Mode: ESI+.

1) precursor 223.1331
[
55.0548|301 C4H7+ (loss of C9H12O3),
81.0702|132 C6H9+ (loss of C7H10O3),
83.0857|187 C6H11+ (loss of C7H8O3),
95.0858|116 C7H11+ (loss of C6H8O3),
107.0854|126 C8H11+ (loss of C5H8O3),
125.0235|292 C6H5O3+ (loss of C7H14),
125.0596|99 C7H9O2+ (loss of C6H10O),
127.0391|95 C6H7O3+ (loss of C7H12),
141.0546|306 C7H9O3+ (loss of C6H10),
145.1013|149 C11H13+ (loss of C2H6O3),
147.1168|114 C11H15+ (loss of C2H4O3),
153.0546|314 C8H9O3+ (loss of C5H10),
177.1276|98 C12H17O+ (loss of CH2O2),
223.1331|999 precursor
]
Precursor ion composition C13H19O3+; no structure assigned. RT 8.2 min.

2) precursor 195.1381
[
67.0546|551 C5H7+ (loss of C7H12O2),
79.0545|356 C6H7+ (loss of C6H12O2),
81.0701|999 C6H9+ (loss of C6H10O2),
91.0543|274 C7H7+ (loss of C5H12O2),
93.0700|714 C7H9+ (loss of C5H10O2),
95.0856|361 C7H11+ (loss of C5H8O2),
107.0856|341 C8H11+ (loss of C4H8O2),
117.0700|203 C9H9+ (loss of C3H10O2),
133.1013|396 C10H13+ (loss of C2H6O2),
135.1169|592 C10H15+ (loss of C2H4O2),
149.1327|434 C11H17+ (loss of CH2O2),
159.1171|354 C12H15+ (loss of 2 H2O),
177.1274|280 C12H17O+ (loss of H2O),
195.1377|489 precursor
]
Ion formula C12H19O2+; adduct and structure open. RT 8.2 min.

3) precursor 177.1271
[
67.0547|92 C5H7+ (loss of C7H10O),
79.0545|94 C6H7+ (loss of C6H10O),
81.0701|165 C6H9+ (loss of C6H8O),
91.0543|86 C7H7+ (loss of C5H10O),
93.0700|287 C7H9+ (loss of C5H8O),
105.0700|53 C8H9+ (loss of C4H8O),
107.0856|76 C8H11+ (loss of C4H6O),
117.0700|116 C9H9+ (loss of C3H8O),
131.0857|112 C10H11+ (loss of C2H6O),
133.1013|205 C10H13+ (loss of C2H4O),
135.1169|66 C10H15+ (loss of C2H2O),
149.1327|163 C11H17+ (loss of CO),
159.1171|351 C12H15+ (loss of H2O),
177.1276|999 precursor
]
Ion formula C12H17O+; adduct and structure open. RT 8.2 min.

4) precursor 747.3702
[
70.0655|999 C4H8N+,
86.0966|295 C5H12N+,
116.0707|114 C5H10NO2+,
136.0759|82 C8H10NO+,
233.1287|795 C13H17N2O2+,
261.1236|263 C14H17N2O3+,
279.1341|33,
376.1871|113 C19H26N3O5+
]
Ion formula C39H51N6O9+; adduct and structure open. Likely class: Polypeptides. RT 8.2 min.

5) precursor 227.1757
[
86.0966|999 C5H12N+ (loss of C7H11NO2),
98.0966|32,
114.0914|132 C6H12NO+ (loss of C6H11NO),
154.1591|157 C10H20N+ (loss of C2H3NO2),
182.1541|395 C11H20NO+ (loss of CH3NO),
199.1805|166 C11H23N2O+ (loss of CO),
227.1756|782 precursor
]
Ion formula C12H23N2O2+; adduct and structure open. Likely class: Carboxylic acids and derivatives. RT 7.5 min.

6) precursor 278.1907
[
58.0657|30 C3H8N+ dimethyliminium,
84.0810|67 C5H10N+ (loss of C15H14),
91.0544|273 C7H7+ benzyl/tropylium,
105.0700|226 C8H9+ (loss of C12H15N),
117.0700|213 C9H9+ (loss of C11H15N),
129.0699|22 C10H9+ (loss of C10H15N),
155.0857|64 C12H11+ (loss of C8H13N),
178.0780|21,
179.0856|24 C14H11+ (loss of C6H13N),
191.0857|106 C15H11+ (loss of C5H13N),
205.1014|45 C16H13+ from *C=C1c2ccccc2CCc2ccccc21,
218.1094|47 C17H14+•,
233.1328|352 C18H17+ (loss of C2H7N),
278.1907|999 precursor
]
C20H23N, seen as [M+H]+. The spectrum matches Amitriptyline, CN(C)CCC=C1c2ccccc2CCc2ccccc21 (MSI level 2). Isomers are not excluded. Belongs to Benzenoids > Dibenzocycloheptenes. RT 7.8 min.

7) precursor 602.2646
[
70.0655|999 C4H8N+,
116.0707|272 C5H10NO2+,
120.0808|38,
167.0816|78 C8H11N2O2+,
217.1338|584 C13H17N2O+,
245.1287|180 C14H17N2O2+,
257.0960|32,
263.1390|30,
340.1330|112 C15H22N3O4S+,
360.1924|70
]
Likely formula C29H39N5O7S ([M+H]+, ion C29H40N5O7S+). Likely class: Polypeptides. RT 7.5 min.
Candidates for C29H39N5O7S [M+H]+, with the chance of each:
CSCCC(NC(=O)C1CCC(=O)N1)C(=O)N1CCCC1C(=O)NC(Cc1ccccc1)C(=O)N1CCCC1C(=O)O (in silico) (0.21)
other (0.79)

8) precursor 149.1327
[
55.0548|15,
67.0546|181 C5H7+ (loss of C6H10),
69.0702|56 C5H9+ (loss of C6H8),
79.0544|139 C6H7+ (loss of C5H10),
81.0701|395 C6H9+ (loss of C5H8),
83.0857|30 C6H11+ (loss of C5H6),
91.0542|22 C7H7+ (loss of C4H10),
93.0700|362 C7H9+ (loss of C4H8),
95.0856|46 C7H11+ (loss of C4H6),
107.0856|343 C8H11+ (loss of C3H6),
121.1012|156 C9H13+ (loss of C2H4),
149.1326|999 precursor
]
Ion formula C11H17+; adduct and structure open. RT 8.2 min.

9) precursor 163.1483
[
55.0548|48 C4H7+ (loss of C8H12),
69.0703|63 C5H9+ (loss of C7H10),
79.0545|72 C6H7+ (loss of C6H12),
81.0702|233 C6H9+ (loss of C6H10),
83.0857|45 C6H11+ (loss of C6H8),
93.0701|278 C7H9+ (loss of C5H10),
95.0856|203 C7H11+ (loss of C5H8),
107.0856|458 C8H11+ (loss of C4H8),
121.1012|357 C9H13+ (loss of C3H6),
135.1169|99 C10H15+ (loss of C2H4),
139.9822|71,
145.0647|39,
145.0844|50,
163.1483|999 precursor
]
Ion formula C12H19+; adduct and structure open. RT 8.3 min.

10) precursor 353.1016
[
135.0442|128 C8H7O2+,
137.0235|274,
151.0392|604 C8H7O3+,
173.0598|75 C11H9O2+ (loss of C9H8O4),
185.0600|999 C12H9O2+ (loss of C8H8O4),
186.0678|137,
187.0755|103 C12H11O2+ (loss of C8H6O4),
215.0708|61 C13H11O3+ (loss of C7H6O3),
247.0760|79 C17H11O2+ (loss of C3H6O4),
277.0861|110 C18H13O3+ (loss of C2H4O3),
293.0813|169 C18H13O4+ (loss of C2H4O2),
305.0815|226 C19H13O4+ (loss of CH4O2),
323.0921|71 C19H15O5+ (loss of CH2O),
335.0920|206 C20H15O5+ (loss of H2O)
]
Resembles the [M+H-H2O]+ spectrum of Sesamin (c1cc2c(cc1C1OCC3C(c4ccc5c(c4)OCO5)OCC13)OCO2, m/z 337.1071); the precursor differs by +O. 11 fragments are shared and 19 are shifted. Ion formula C20H17O6+. The link is tentative. RT 7.8 min.

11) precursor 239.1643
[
67.0547|157 C5H7+ (loss of C9H16O3),
69.0703|472 C5H9+ (loss of C9H14O3),
81.0701|231 C6H9+ (loss of C8H14O3),
85.0286|942 C4H5O2+ (loss of C10H18O),
93.0700|316 C7H9+ (loss of C7H14O3),
95.0856|199 C7H11+ (loss of C7H12O3),
113.0234|999 C5H5O3+ (loss of C9H18),
119.0857|303 C9H11+ (loss of C5H12O3),
133.1013|193 C10H13+ (loss of C4H10O3),
161.1326|505 C12H17+ (loss of C2H6O3),
175.1481|168 C13H19+ (loss of CH2O2 + H2O),
193.1582|160 C13H21O+ (loss of CH2O2),
221.1536|198 C14H21O2+ (loss of H2O),
239.1636|351 precursor
]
Ion formula C14H23O3+; adduct and structure open. RT 7.5 min.

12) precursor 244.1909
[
71.0495|187 C4H7O+ (loss of C9H19NO2),
81.0701|348 C6H9+ (loss of C7H17NO3),
95.0856|224 C7H11+ (loss of C6H15NO3),
99.0442|332 C5H7O2+ (loss of C8H19NO),
121.1013|299 C9H13+ (loss of C4H13NO3),
133.1013|206 C10H13+ (loss of C3H13NO3),
135.1168|195 C10H15+ (loss of C3H11NO3),
139.1118|192 C9H15O+ (loss of C4H11NO2),
163.1483|309 C12H19+ (loss of CH7NO3),
173.1326|200 C13H17+ (loss of H9NO3),
181.1588|284 C12H21O+ (loss of CH5NO2),
191.1431|221 C13H19O+ (loss of 2 H2O + NH3),
209.1538|999 C13H21O2+ (loss of H2O + NH3),
226.1803|565 C13H24NO2+ (loss of H2O)
]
Ion formula C13H26NO3+; adduct and structure open. RT 7.6 min.
Candidates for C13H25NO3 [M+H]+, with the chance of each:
13-amino-13-oxotridecanoic acid, NC(=O)CCCCCCCCCCCC(=O)O (in silico) (0.13)
other (0.87)

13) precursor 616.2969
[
70.0655|891 C4H8N+,
120.0809|403 C8H10N+,
229.1549|999 C11H21N2O3+,
376.2239|30
]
Likely formula C30H41N5O9 ([M+H]+, ion C30H42N5O9+). RT 7.5 min.
Candidates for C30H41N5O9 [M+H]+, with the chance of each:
CCC(C)C(NC(=O)C1CCCN1C(=O)C(Cc1ccccc1)NC(=O)C(CCC(=O)O)NC(=O)C1CCC(=O)N1)C(=O)O (in silico) (0.12)
CC(C)CC(NC(=O)C1CCCN1C(=O)C(Cc1ccccc1)NC(=O)C(CCC(=O)O)NC(=O)C1CCC(=O)N1)C(=O)O (in silico) (0.09)
other (0.79)

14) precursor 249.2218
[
55.0548|118 C4H7+ (loss of C13H22O),
67.0547|169 C5H7+ (loss of C12H22O),
69.0703|104 C5H9+ (loss of C12H20O),
79.0544|95 C6H7+ (loss of C11H22O),
81.0701|341 C6H9+ (loss of C11H20O),
93.0701|116 C7H9+ (loss of C10H20O),
95.0856|285 C7H11+ (loss of C10H18O),
107.0856|119 C8H11+ (loss of C9H18O),
109.1014|177 C8H13+ (loss of C9H16O),
119.0857|90 C9H11+ (loss of C8H18O),
137.0961|140 C9H13O+ (loss of C8H16),
165.1276|127 C11H17O+ (loss of C6H12),
231.2104|165 C17H27+ (loss of H2O),
249.2215|999 precursor
]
Ion formula C17H29O+; adduct and structure open. RT 8.2 min.

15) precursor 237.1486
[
67.0546|48 C5H7+ (loss of C9H14O3),
71.0496|32 C4H7O+ (loss of C10H14O2),
81.0702|136 C6H9+ (loss of C8H12O3),
83.0859|79 C6H11+ (loss of C8H10O3),
93.0700|44 C7H9+ (loss of C7H12O3),
109.1013|95 C8H13+ (loss of C6H8O3),
111.0807|26 C7H11O+ (loss of C7H10O2),
123.0441|89 C7H7O2+ (loss of C7H14O),
123.1168|311 C9H15+ (loss of C5H6O3),
133.1010|120 C10H13+ (loss of C4H8O3),
149.0598|26 C9H9O2+ (loss of C5H12O),
151.1115|29 C10H15O+ (loss of C4H6O2),
187.1333|87 C10H19O3+ (loss of C4H2),
237.1487|999 precursor
]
Ion formula C14H21O3+; adduct and structure open. RT 7.6 min.

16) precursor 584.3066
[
70.0655|999 C4H8N+,
86.0966|88 C5H12N+,
120.0810|483 C8H10N+,
181.0971|50 C9H13N2O2+,
183.1496|131 C10H19N2O+,
209.0935|36,
217.1341|75 C13H17N2O+,
229.1550|960 C11H21N2O3+,
245.1295|72 C14H17N2O2+,
376.2237|138 C20H30N3O4+
]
Likely formula C30H41N5O7 ([M+H]+, ion C30H42N5O7+). Likely class: Polypeptides. RT 7.7 min.
Candidates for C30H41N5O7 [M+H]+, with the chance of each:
CCC(C)C(NC(=O)C1CCCN1C(=O)C(Cc1ccccc1)NC(=O)C1CCCN1C(=O)C1CCC(=O)N1)C(=O)O (in silico) (0.11)
CC(C)CC(NC(=O)C1CCCN1C(=O)C(Cc1ccccc1)NC(=O)C1CCCN1C(=O)C1CCC(=O)N1)C(=O)O (in silico) (0.03)
other (0.86)

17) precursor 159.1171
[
67.0547|21 C5H7+ (loss of C7H8),
76.9333|11,
79.0545|25 C6H7+ (loss of C6H8),
81.0702|32 C6H9+ (loss of C6H6),
91.0543|59 C7H7+ (loss of C5H8),
93.0698|13 C7H9+ (loss of C5H6),
105.0699|70 C8H9+ (loss of C4H6),
117.0699|251 C9H9+ (loss of C3H6),
117.9595|45,
131.0856|327 C10H11+ (loss of C2H4),
141.1275|12,
144.0941|17,
157.1013|16,
159.1170|999 precursor
]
Ion formula C12H15+; adduct and structure open. RT 8.2 min.

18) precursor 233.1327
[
57.0340|161,
91.0543|323 C7H7+ (loss of C11H10),
105.0700|183 C8H9+ (loss of C10H8),
117.0700|138 C9H9+ (loss of C9H8),
135.0441|160,
155.0858|68 C12H11+ (loss of C6H6),
157.0651|52,
173.0599|278,
185.0599|120,
191.0858|98 C15H11+ (loss of C3H6),
205.1016|83 C16H13+ (loss of C2H4),
215.0703|45,
218.1095|96 C17H14+•,
233.1328|999 precursor
]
Ion formula C18H17+; adduct and structure open. RT 7.8 min.

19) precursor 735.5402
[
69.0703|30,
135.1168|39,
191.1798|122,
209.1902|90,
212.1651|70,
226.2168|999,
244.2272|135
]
No confident match or formula. RT 8.2 min.

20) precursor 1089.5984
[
70.0655|866 C4H8N+,
72.0812|333 C4H10N+,
86.0967|117 C5H12N+,
120.0810|144 C8H10N+,
136.0756|213 C8H10NO+,
155.0818|314 C7H11N2O2+,
173.1287|446 C8H17N2O2+,
183.1497|123 C10H19N2O+,
201.1235|562 C9H17N2O3+,
217.1335|277 C13H17N2O+,
229.1549|999 C11H21N2O3+,
286.1772|204,
300.1922|201 C14H26N3O4+,
383.2294|330
]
Ion formula C55H81N10O13+; adduct and structure open. RT 7.4 min.

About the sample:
Organism: Bacteroides thetaiotaomicron
Instrument: Q Exactive
Study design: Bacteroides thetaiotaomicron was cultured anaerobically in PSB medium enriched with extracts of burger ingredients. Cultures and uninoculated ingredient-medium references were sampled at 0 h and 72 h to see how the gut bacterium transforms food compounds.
Medium: PSB
Method: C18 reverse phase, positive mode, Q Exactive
Strain: VPI-5482
Time: 72 h
Extract: C18 SPE, methanol-water (1:1)
Treatment: Buns extract
Data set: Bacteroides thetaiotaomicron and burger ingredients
